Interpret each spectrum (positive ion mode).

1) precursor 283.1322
{"ions": {"91.0547": [21, "C7H7+"], "109.0651": [24, "C7H9O+"], "117.0700": [13, "C9H9+"], "128.0620": [14, "C10H8+•"], "129.0699": [18, "C10H9+"], "141.0697": [22, "C11H9+"], "153.0697": [15, "C12H9+"], "165.0698": [28, "C13H9+"], "166.0777": [17, "C13H10+•"], "167.0854": [39, "C13H11+"], "171.0802": [14, "C12H11O+"], "181.1010": [27, "C14H13+"], "195.0806": [12, "C14H11O+"], "195.1169": [19, "C15H15+"], "199.0752": [12, "C13H11O2+"], "209.0962": [18, "C15H13O+"], "223.1116": [44, "C16H15O+"], "237.1271": [20, "C17H17O+"], "241.1220": [24, "C16H17O2+"], "255.1377": [15, "C17H19O2+"], "265.1215": [13, "C18H17O2+"], "283.1323": [100, "C18H19O3+ (precursor)"]}}
Annotation: Composition C18H19O3+; not identified further. It comes off at 4.5 min.

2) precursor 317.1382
{"ions": {"79.0547": [35, "C6H7+"], "91.0546": [39, "C7H7+"], "93.0703": [32, "C7H9+"], "95.0495": [38, "C6H7O+"], "105.0702": [34, "C8H9+"], "117.0700": [29, "C9H9+"], "129.0699": [37, "C10H9+"], "131.0855": [32, "C10H11+"], "133.0647": [35, "C9H9O+"], "135.0803": [34, "C9H11O+"], "141.0697": [36, "C11H9+"], "143.0854": [27, "C11H11+"], "145.0646": [28, "C10H9O+"], "149.0232": [28, "C8H5O3+"], "155.0854": [43, "C12H11+"], "159.0803": [36, "C11H11O+"], "169.1009": [32, "C13H13+"], "173.0958": [32, "C12H13O+"], "197.0959": [27, "C14H13O+"], "249.0751": [50, "C13H13O5+"], "299.1275": [54, "C18H19O4+"], "317.1379": [100, "C18H21O5+ (precursor)"]}}
Annotation: Composition C18H21O5+; not identified further. It comes off at 4.5 min.

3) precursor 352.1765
{"ions": {"79.0548": [78, "C6H7+"], "81.0703": [54, "C6H9+"], "91.0547": [100, "C7H7+"], "93.0702": [36, "C7H9+"], "95.0495": [55, "C6H7O+"], "105.0701": [62, "C8H9+"], "107.0494": [51, "C7H7O+"], "109.0649": [45, "C7H9O+"], "115.0543": [43, "C9H7+"], "117.0700": [77, "C9H9+"], "123.0442": [35, "C7H7O2+"], "128.0621": [55, "C10H8+•"], "129.0699": [70, "C10H9+"], "131.0492": [30, "C9H7O+"], "131.0855": [78, "C10H11+"], "141.0699": [54, "C11H9+"], "145.0645": [66, "C10H9O+"], "149.0597": [32, "C9H9O2+"], "155.0852": [38, "C12H11+"], "159.0801": [38, "C11H11O+"], "169.1006": [33, "C13H13+"], "187.1111": [27, "C13H15O+"]}}
Annotation: Best ion formula, uncertain: C18H26NO6+. Another ion of the same compound would help confirm this. It comes off at 4.5 min.

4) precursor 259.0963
{"ions": {"95.0496": [78, "C6H7O+"], "105.0702": [22, "C8H9+"], "115.0392": [18, "C5H7O3+"], "119.0859": [17, "C9H11+"], "123.0443": [17, "C7H7O2+"], "124.0520": [100, "C7H8O2+•"], "128.0622": [22, "C10H8+•"], "129.0701": [26, "C10H9+"], "133.0647": [31, "C9H9O+"], "143.0857": [33, "C11H11+"], "145.0648": [17, "C10H9O+"], "145.1012": [17, "C11H13+"], "157.0647": [17, "C11H9O+"], "157.1011": [25, "C12H13+"], "171.0804": [31, "C12H11O+"], "171.1167": [20, "C13H15+"], "185.0963": [25, "C13H13O+"], "199.0747": [33, "C13H11O2+"], "199.1120": 16, "201.1637": 23, "213.0917": [19, "C14H13O2+"], "259.0958": [73, "C15H15O4+ (precursor)"]}}
Annotation: Composition C15H15O4+; not identified further. It comes off at 4.5 min.

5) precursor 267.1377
{"ions": {"85.0289": [7, "C4H5O2+"], "91.0547": [5, "C7H7+"], "129.0699": [7, "C10H9+"], "141.0698": [6, "C11H9+"], "143.0856": [6, "C11H11+"], "155.0854": [6, "C12H11+"], "165.0695": [8, "C13H9+"], "167.0852": [5, "C13H11+"], "169.1010": [7, "C13H13+"], "178.0775": [7, "C14H10+•"], "179.0853": [19, "C14H11+"], "192.0932": [16, "C15H12+•"], "193.1011": [10, "C15H13+"], "206.1088": 5, "207.1167": [61, "C16H15+"], "211.1118": [6, "C15H15O+"], "221.1324": [12, "C17H17+"], "225.0916": [5, "C15H13O2+"], "225.1269": [11, "C16H17O+"], "239.1426": [9, "C17H19O+"], "249.1270": [9, "C18H17O+"], "267.1375": [100, "C18H19O2+ (precursor)"]}}
Annotation: Composition C18H19O2+; not identified further. It comes off at 4.5 min.

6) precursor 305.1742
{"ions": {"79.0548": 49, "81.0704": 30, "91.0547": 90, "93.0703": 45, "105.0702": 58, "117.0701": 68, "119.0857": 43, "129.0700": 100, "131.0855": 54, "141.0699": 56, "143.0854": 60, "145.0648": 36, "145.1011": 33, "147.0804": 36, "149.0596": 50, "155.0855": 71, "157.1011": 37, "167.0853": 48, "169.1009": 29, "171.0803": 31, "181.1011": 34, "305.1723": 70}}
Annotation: No confident match or formula. It comes off at 4.6 min.

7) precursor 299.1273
{"ions": {"129.0699": [14, "C10H9+"], "141.0698": [16, "C11H9+"], "153.0698": [12, "C12H9+"], "155.0855": [30, "C12H11+"], "159.0803": [13, "C11H11O+"], "165.0697": [16, "C13H9+"], "169.1011": [15, "C13H13+"], "178.0776": [13, "C14H10+•"], "179.0853": [20, "C14H11+"], "183.0805": [28, "C13H11O+"], "197.0960": [36, "C14H13O+"], "211.1116": [69, "C15H15O+"], "225.0912": [16, "C15H13O2+"], "225.1268": [16, "C16H17O+"], "227.1062": [19, "C15H15O2+"], "235.1116": [23, "C17H15O+"], "239.1064": [60, "C16H15O2+"], "253.1221": [33, "C17H17O2+"], "257.1168": [30, "C16H17O3+"], "271.1324": [15, "C17H19O3+"], "281.1169": [43, "C18H17O3+"], "299.1275": [100, "C18H19O4+ (precursor)"]}}
Annotation: Composition C18H19O4+; not identified further. It comes off at 4.6 min.

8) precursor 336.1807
{"ions": {"79.0548": [48, "C6H7+"], "81.0704": [27, "C6H9+"], "83.0860": [36, "C6H11+"], "85.0653": [10, "C5H9O+"], "91.0547": [54, "C7H7+"], "93.0703": [83, "C7H9+"], "95.0496": [21, "C6H7O+"], "95.0859": [37, "C7H11+"], "105.0701": [13, "C8H9+"], "107.0858": [25, "C8H11+"], "109.0650": [10, "C7H9O+"], "109.1014": [100, "C8H13+"], "111.0806": [45, "C7H11O+"], "117.0700": [12, "C9H9+"], "119.0856": [28, "C9H11+"], "128.0621": 10, "129.0699": [16, "C10H9+"], "137.0960": [25, "C9H13O+"], "141.0698": [10, "C11H9+"], "143.0854": [14, "C11H11+"], "145.0647": [10, "C10H9O+"], "175.0389": [11, "C10H7O3+"]}}
Annotation: C18H26NO5+; most likely C18H22O5 as [M+NH4]+. No structure assigned. It comes off at 4.6 min.

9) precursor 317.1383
{"ions": {"91.0546": [4, "C7H7+"], "97.0287": [9, "C5H5O2+"], "105.0700": [4, "C8H9+"], "109.0650": [8, "C7H9O+"], "121.0284": [4, "C7H5O2+"], "135.0440": [5, "C8H7O2+"], "135.0804": [4, "C9H11O+"], "147.0438": 4, "149.0232": [6, "C8H5O3+"], "149.0595": [6, "C9H9O2+"], "177.0544": [5, "C10H9O3+"], "177.0905": 4, "219.0649": [6, "C12H11O4+"], "221.0801": [7, "C12H13O4+"], "237.0751": [5, "C12H13O5+"], "247.0598": [7, "C13H11O5+"], "249.0753": [100, "C13H13O5+"], "251.0545": 10, "261.0752": [5, "C14H13O5+"], "289.1429": [5, "C17H21O4+"], "299.1273": [30, "C18H19O4+"], "317.1378": [87, "C18H21O5+ (precursor)"]}}
Annotation: Composition C18H21O5+; not identified further. It comes off at 4.6 min.

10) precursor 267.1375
{"ions": {"91.0547": [10, "C7H7+"], "129.0700": [8, "C10H9+"], "141.0698": [10, "C11H9+"], "155.0854": [8, "C12H11+"], "165.0699": [14, "C13H9+"], "167.0853": [9, "C13H11+"], "169.1010": [10, "C13H13+"], "178.0776": [15, "C14H10+•"], "179.0854": [26, "C14H11+"], "183.0804": [8, "C13H11O+"], "192.0932": [15, "C15H12+•"], "193.1008": [14, "C15H13+"], "197.0957": [8, "C14H13O+"], "205.1016": [7, "C16H13+"], "207.1167": [53, "C16H15+"], "211.0756": [11, "C14H11O2+"], "211.1115": [11, "C15H15O+"], "221.1326": [16, "C17H17+"], "225.1271": [18, "C16H17O+"], "239.1429": [13, "C17H19O+"], "249.1268": [12, "C18H17O+"], "267.1374": [100, "C18H19O2+ (precursor)"]}}
Annotation: Composition C18H19O2+; not identified further. It comes off at 4.6 min.

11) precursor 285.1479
{"ions": {"91.0546": [35, "C7H7+"], "115.0545": [22, "C9H7+"], "117.0700": [27, "C9H9+"], "128.0621": [31, "C10H8+•"], "129.0699": [47, "C10H9+"], "141.0698": [44, "C11H9+"], "143.0854": [30, "C11H11+"], "152.0619": [38, "C12H8+•"], "153.0697": [48, "C12H9+"], "155.0853": [34, "C12H11+"], "165.0697": [37, "C13H9+"], "167.0854": [42, "C13H11+"], "169.1010": [30, "C13H13+"], "171.0802": [20, "C12H11O+"], "179.0853": [22, "C14H11+"], "183.0804": [21, "C13H11O+"], "207.1167": [23, "C16H15+"], "213.0908": [28, "C14H13O2+"], "225.1270": [32, "C16H17O+"], "239.1427": [22, "C17H19O+"], "267.1373": [30, "C18H19O2+"], "285.1480": [100, "C18H21O3+ (precursor)"]}}
Annotation: Composition C18H21O3+; not identified further. It comes off at 4.7 min.

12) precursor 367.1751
{"ions": {"79.0547": [4, "C6H7+"], "91.0547": [4, "C7H7+"], "93.0703": [8, "C7H9+"], "95.0494": [5, "C6H7O+"], "105.0703": [5, "C8H9+"], "107.0858": [7, "C8H11+"], "115.0391": [8, "C5H7O3+"], "121.0648": [4, "C8H9O+"], "125.0234": [8, "C6H5O3+"], "135.0802": [9, "C9H11O+"], "149.0596": [9, "C9H9O2+"], "149.0959": [8, "C10H13O+"], "151.0389": [10, "C8H7O3+"], "167.0341": 4, "173.0962": [5, "C12H13O+"], "177.0546": [6, "C10H9O3+"], "177.0908": [13, "C11H13O2+"], "181.0495": [5, "C9H9O4+"], "191.1065": [11, "C12H15O2+"], "201.0910": [4, "C13H13O2+"], "219.1016": [6, "C13H15O3+"], "237.1118": [100, "C13H17O4+"]}}
Annotation: Best ion formula, uncertain: C19H27O7+. It comes off at 4.7 min.

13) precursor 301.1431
{"ions": {"79.0548": [18, "C6H7+"], "81.0704": [24, "C6H9+"], "91.0547": [29, "C7H7+"], "93.0703": [23, "C7H9+"], "95.0496": [27, "C6H7O+"], "105.0702": [26, "C8H9+"], "117.0699": [18, "C9H9+"], "121.0649": [24, "C8H9O+"], "129.0699": [20, "C10H9+"], "131.0855": [17, "C10H11+"], "133.1012": [25, "C10H13+"], "135.0440": [15, "C8H7O2+"], "141.0697": [15, "C11H9+"], "143.0338": [17, "C6H7O4+"], "143.0855": [23, "C11H11+"], "145.0648": [16, "C10H9O+"], "149.0596": [100, "C9H9O2+"], "165.0698": [15, "C13H9+"], "167.0853": [24, "C13H11+"], "177.0545": [85, "C10H9O3+"], "181.1011": [15, "C14H13+"], "301.1429": [27, "C18H21O4+ (precursor)"]}}
Annotation: Composition C18H21O4+; not identified further. It comes off at 4.7 min.

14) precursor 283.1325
{"ions": {"91.0546": [12, "C7H7+"], "117.0700": [12, "C9H9+"], "129.0698": [16, "C10H9+"], "131.0855": [12, "C10H11+"], "141.0697": [15, "C11H9+"], "143.0854": [13, "C11H11+"], "145.0647": [11, "C10H9O+"], "155.0853": [11, "C12H11+"], "159.0803": [15, "C11H11O+"], "165.0697": [16, "C13H9+"], "167.0853": [27, "C13H11+"], "181.1010": [18, "C14H13+"], "185.0958": [25, "C13H13O+"], "195.0802": [12, "C14H11O+"], "195.1168": [23, "C15H15+"], "201.0907": [17, "C13H13O2+"], "223.1117": [28, "C16H15O+"], "237.1272": [25, "C17H17O+"], "241.1219": [27, "C16H17O2+"], "255.1375": [21, "C17H19O2+"], "265.1220": [18, "C18H17O2+"], "283.1324": [100, "C18H19O3+ (precursor)"]}}
Annotation: Composition C18H19O3+; not identified further. It comes off at 4.7 min.

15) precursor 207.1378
{"ions": {"91.0546": [10, "C7H7+"], "93.0703": [9, "C7H9+"], "95.0495": [18, "C6H7O+"], "105.0702": [19, "C8H9+"], "107.0859": [13, "C8H11+"], "109.0650": [18, "C7H9O+"], "119.0857": [21, "C9H11+"], "121.1014": [16, "C9H13+"], "133.1012": [16, "C10H13+"], "137.0597": [33, "C8H9O2+"], "145.1008": [9, "C11H13+"], "147.0440": 16, "147.0804": [12, "C10H11O+"], "147.1167": [27, "C11H15+"], "149.0960": [13, "C10H13O+"], "151.0754": [13, "C9H11O2+"], "161.1323": [14, "C12H17+"], "165.1273": [100, "C11H17O+"], "175.0388": 12, "189.1272": [15, "C13H17O+"], "193.0496": 10, "207.1382": [60, "C13H19O2+ (precursor)"]}}
Annotation: Composition C13H19O2+; not identified further. It comes off at 4.7 min.

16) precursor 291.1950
{"ions": {"79.0548": [30, "C6H7+"], "91.0547": [28, "C7H7+"], "93.0704": [45, "C7H9+"], "105.0700": [29, "C8H9+"], "111.0808": [28, "C7H11O+"], "119.0857": [40, "C9H11+"], "121.0651": [37, "C8H9O+"], "121.1013": [34, "C9H13+"], "129.0698": [30, "C10H9+"], "131.0856": [38, "C10H11+"], "133.1011": [36, "C10H13+"], "145.1011": [30, "C11H13+"], "149.0597": [100, "C9H9O2+"], "151.0753": [84, "C9H11O2+"], "157.1014": [33, "C12H13+"], "189.1275": [39, "C13H17O+"], "191.1429": [28, "C13H19O+"], "207.1379": [69, "C13H19O2+"], "213.1639": [38, "C16H21+"], "233.1536": [85, "C15H21O2+"], "273.1847": [64, "C18H25O2+"], "291.1956": [56, "C18H27O3+ (precursor)"]}}
Annotation: Composition C18H27O3+; not identified further. It comes off at 4.7 min.

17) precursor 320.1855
{"ions": {"79.0548": [40, "C6H7+"], "91.0547": [77, "C7H7+"], "93.0703": [28, "C7H9+"], "105.0338": [32, "C7H5O+"], "105.0702": [43, "C8H9+"], "107.0494": [41, "C7H7O+"], "115.0544": [31, "C9H7+"], "117.0701": [57, "C9H9+"], "128.0621": [51, "C10H8+•"], "129.0699": [79, "C10H9+"], "131.0855": [41, "C10H11+"], "141.0698": [100, "C11H9+"], "143.0855": [51, "C11H11+"], "145.0646": [38, "C10H9O+"], "153.0698": [33, "C12H9+"], "155.0854": [89, "C12H11+"], "165.0698": [38, "C13H9+"], "167.0854": [43, "C13H11+"], "169.1011": [45, "C13H13+"], "179.0854": 42, "183.0804": 28, "187.0753": [29, "C12H11O2+"]}}
Annotation: Best ion formula, uncertain: C18H26NO4+. It comes off at 4.7 min.

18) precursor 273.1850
{"ions": {"79.0549": [17, "C6H7+"], "91.0547": [23, "C7H7+"], "93.0703": [25, "C7H9+"], "105.0702": [17, "C8H9+"], "117.0700": [28, "C9H9+"], "119.0855": [22, "C9H11+"], "121.0649": [31, "C8H9O+"], "129.0699": [46, "C10H9+"], "131.0857": [29, "C10H11+"], "133.0648": [20, "C9H9O+"], "133.1013": [17, "C10H13+"], "143.0855": [55, "C11H11+"], "149.0597": [95, "C9H9O2+"], "157.1010": [57, "C12H13+"], "171.1167": [37, "C13H15+"], "185.0962": [27, "C13H13O+"], "203.1067": [18, "C13H15O2+"], "213.1635": [92, "C16H21+"], "227.1792": [19, "C17H23+"], "237.1637": [18, "C18H21+"], "255.1742": [29, "C18H23O+"], "273.1853": [100, "C18H25O2+ (precursor)"]}}
Annotation: Composition C18H25O2+; not identified further. It comes off at 4.7 min.

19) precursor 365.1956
{"ions": {"79.0549": [11, "C6H7+"], "81.0341": [11, "C5H5O+"], "81.0704": [35, "C6H9+"], "87.0446": [22, "C4H7O2+"], "91.0546": [31, "C7H7+"], "93.0703": [21, "C7H9+"], "95.0497": [19, "C6H7O+"], "95.0859": [11, "C7H11+"], "105.0702": [49, "C8H9+"], "107.0858": [15, "C8H11+"], "111.0443": [28, "C6H7O2+"], "115.0392": [100, "C5H7O3+"], "119.0859": [17, "C9H11+"], "123.1170": [38, "C9H15+"], "133.0649": [30, "C9H9O+"], "133.1013": [95, "C10H13+"], "151.1117": [67, "C10H15O+"], "161.0961": [69, "C11H13O+"], "179.1065": [60, "C11H15O2+"], "237.0753": [13, "C12H13O5+"], "347.1845": [11, "C20H27O5+"], "365.1944": [24, "C20H29O6+ (precursor)"]}}
Annotation: Composition C20H29O6+; not identified further. It comes off at 4.8 min.

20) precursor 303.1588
{"ions": {"79.0548": [24, "C6H7+"], "81.0704": [100, "C6H9+"], "91.0547": [7, "C7H7+"], "93.0703": [5, "C7H9+"], "95.0496": [6, "C6H7O+"], "105.0701": [6, "C8H9+"], "109.0650": [55, "C7H9O+"], "117.0700": [6, "C9H9+"], "119.0856": [5, "C9H11+"], "129.0699": [6, "C10H9+"], "131.0855": [5, "C10H11+"], "141.0698": [5, "C11H9+"], "143.0855": [6, "C11H11+"], "145.1012": [5, "C11H13+"], "155.0855": [8, "C12H11+"], "157.1012": [4, "C12H13+"], "169.1012": [6, "C13H13+"], "197.1327": [4, "C15H17+"], "225.1273": [5, "C16H17O+"], "243.1376": [6, "C16H19O2+"], "285.1481": [5, "C18H21O3+"], "303.1577": [8, "C18H23O4+ (precursor)"]}}
Annotation: Composition C18H23O4+; not identified further. It comes off at 4.8 min.

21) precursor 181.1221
{"ions": {"79.0549": [3, "C6H7+"], "81.0705": [3, "C6H9+"], "91.0546": [2, "C7H7+"], "93.0703": [9, "C7H9+"], "95.0859": [7, "C7H11+"], "98.9617": 2, "107.0858": [16, "C8H11+"], "111.0444": [2, "C6H7O2+"], "116.9721": 6, "119.0856": [2, "C9H11+"], "121.0649": [5, "C8H9O+"], "121.1013": [9, "C9H13+"], "123.0805": [3, "C8H11O+"], "125.0599": [2, "C7H9O2+"], "135.1168": [29, "C10H15+"], "139.0753": [5, "C8H11O2+"], "139.9879": 2, "145.1011": [9, "C11H13+"], "153.1273": [2, "C10H17O+"], "163.1116": [22, "C11H15O+"], "166.0778": 3, "181.1221": [100, "C11H17O2+ (precursor)"]}}
Annotation: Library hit: Dihydroactinidiolide; C11H16O2; [M+H]+; CC1(C)CCCC2(C)OC(=O)C=C12. It comes off at 4.8 min.

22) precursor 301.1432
{"ions": {"91.0547": [27, "C7H7+"], "97.0288": [42, "C5H5O2+"], "105.0702": [28, "C8H9+"], "119.0857": [23, "C9H11+"], "125.0234": [26, "C6H5O3+"], "129.0699": [34, "C10H9+"], "131.0855": [23, "C10H11+"], "143.0854": [37, "C11H11+"], "145.0647": [21, "C10H9O+"], "157.1011": [22, "C12H13+"], "161.0959": [27, "C11H13O+"], "165.0697": [27, "C13H9+"], "167.0853": [28, "C13H11+"], "181.1009": [28, "C14H13+"], "185.0961": [21, "C13H13O+"], "191.0700": [27, "C11H11O3+"], "195.1167": [21, "C15H15+"], "199.1116": [26, "C14H15O+"], "213.1270": [24, "C15H17O+"], "241.1221": [28, "C16H17O2+"], "283.1327": [32, "C18H19O3+"], "301.1430": [100, "C18H21O4+ (precursor)"]}}
Annotation: Composition C18H21O4+; not identified further. It comes off at 4.8 min.

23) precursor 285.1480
{"ions": {"91.0547": [19, "C7H7+"], "117.0700": [16, "C9H9+"], "129.0700": [23, "C10H9+"], "141.0698": [21, "C11H9+"], "143.0855": [27, "C11H11+"], "155.0854": [31, "C12H11+"], "167.0853": [18, "C13H11+"], "169.1011": [29, "C13H13+"], "179.0854": [25, "C14H11+"], "183.0807": [20, "C13H11O+"], "192.0933": [15, "C15H12+•"], "197.0963": [15, "C14H13O+"], "197.1322": [16, "C15H17+"], "207.1166": [28, "C16H15+"], "215.1067": [22, "C14H15O2+"], "225.1272": [41, "C16H17O+"], "239.1429": [20, "C17H19O+"], "243.1015": [32, "C15H15O3+"], "243.1381": [23, "C16H19O2+"], "257.1533": [17, "C17H21O2+"], "267.1377": [34, "C18H19O2+"], "285.1483": [100, "C18H21O3+ (precursor)"]}}
Annotation: Composition C18H21O3+; not identified further. It comes off at 4.8 min.

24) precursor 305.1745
{"ions": {"79.0548": [69, "C6H7+"], "81.0704": [68, "C6H9+"], "91.0547": [67, "C7H7+"], "93.0703": [79, "C7H9+"], "95.0496": [64, "C6H7O+"], "95.0858": [47, "C7H11+"], "99.0808": [85, "C6H11O+"], "105.0701": [66, "C8H9+"], "109.0651": [46, "C7H9O+"], "117.0701": [45, "C9H9+"], "121.0649": [72, "C8H9O+"], "129.0700": [71, "C10H9+"], "133.0649": [43, "C9H9O+"], "137.0597": [75, "C8H9O2+"], "143.0854": [60, "C11H11+"], "145.0646": [68, "C10H9O+"], "147.0805": [61, "C10H11O+"], "149.0596": [97, "C9H9O2+"], "171.0804": [46, "C12H11O+"], "189.0910": [54, "C12H13O2+"], "287.1639": [60, "C18H23O3+"], "305.1739": [100, "C18H25O4+ (precursor)"]}}
Annotation: Composition C18H25O4+; not identified further. It comes off at 4.8 min.

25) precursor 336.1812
{"ions": {"79.0548": [47, "C6H7+"], "81.0705": [31, "C6H9+"], "91.0547": [100, "C7H7+"], "93.0703": [62, "C7H9+"], "95.0496": [33, "C6H7O+"], "105.0702": [48, "C8H9+"], "109.1015": [51, "C8H13+"], "111.0807": [31, "C7H11O+"], "115.0543": [42, "C9H7+"], "117.0700": [47, "C9H9+"], "119.0856": [32, "C9H11+"], "128.0621": [52, "C10H8+•"], "129.0699": [79, "C10H9+"], "131.0854": [31, "C10H11+"], "141.0697": [70, "C11H9+"], "143.0854": [33, "C11H11+"], "145.0647": [37, "C10H9O+"], "153.0698": [43, "C12H9+"], "155.0854": [66, "C12H11+"], "165.0696": [40, "C13H9+"], "167.0853": [48, "C13H11+"], "169.1012": [35, "C13H13+"]}}
Annotation: C18H26NO5+; most likely C18H22O5 as [M+NH4]+. No structure assigned. It comes off at 4.8 min.

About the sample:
Sample origin: Stachytarpheta cayennensis
Instrument: Q Exactive
Run details: material: plant; latitude and longitude as deposited: 21.64 N, 158.07 W; method: C18 reverse phase, positive mode, Q Exactive; extract: methanol-water (4:1)
Dataset: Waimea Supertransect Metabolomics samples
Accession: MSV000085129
